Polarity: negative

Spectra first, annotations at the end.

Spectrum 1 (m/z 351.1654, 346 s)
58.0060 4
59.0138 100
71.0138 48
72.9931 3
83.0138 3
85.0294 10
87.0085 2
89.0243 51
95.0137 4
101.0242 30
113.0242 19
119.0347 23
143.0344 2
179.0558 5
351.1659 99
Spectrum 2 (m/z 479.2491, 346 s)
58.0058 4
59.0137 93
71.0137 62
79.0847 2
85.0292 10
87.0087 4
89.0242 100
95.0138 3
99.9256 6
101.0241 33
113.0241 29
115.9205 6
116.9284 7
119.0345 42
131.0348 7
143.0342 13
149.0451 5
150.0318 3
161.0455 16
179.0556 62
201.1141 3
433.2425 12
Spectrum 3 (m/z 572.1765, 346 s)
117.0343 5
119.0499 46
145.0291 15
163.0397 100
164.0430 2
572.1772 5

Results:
1 (351.1654): Ion formula C15H27O9-; adduct and structure open. Estimated probability 1.00.
Peak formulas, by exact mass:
351.1659: precursor
179.0558: C6H11O6- (C9H16O3 lost)
119.0347: C4H7O4-
113.0242: C5H5O3-
101.0242: C4H5O3-
89.0243: C3H5O3-
85.0294: C4H5O2-
71.0138: C3H3O2-
59.0138: C2H3O2-
2 (479.2491): Ion formula C22H39O11-; adduct and structure open.
Peak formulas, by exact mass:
433.2425: C21H37O9- (CH2O2 lost)
179.0556: C6H11O6-
161.0455: C6H9O5-
149.0451: C5H9O5-
143.0342: C6H7O4-
131.0348: C5H7O4-
119.0345: C4H7O4-
113.0241: C5H5O3-
101.0241: C4H5O3-
89.0242: C3H5O3-
87.0087: C3H3O3-
85.0292: C4H5O2-
71.0137: C3H3O2-
59.0137: C2H3O2-
3 (572.1765): Ion C28H30NO12-, likely [M-H]- of C28H31NO12; structure open. Estimated probability 0.77.
Peak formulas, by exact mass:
572.1772: precursor
163.0397: C9H7O3-
145.0291: C9H5O2-
119.0499: C8H7O-
117.0343: C8H5O-
Possible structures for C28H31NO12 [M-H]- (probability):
0.20 N#CC(OC1OC(COC2OCC(O)(COC(=O)C=Cc3ccc(O)cc3)C2O)C(O)C(O)C1O)c1ccccc1
0.80 something else
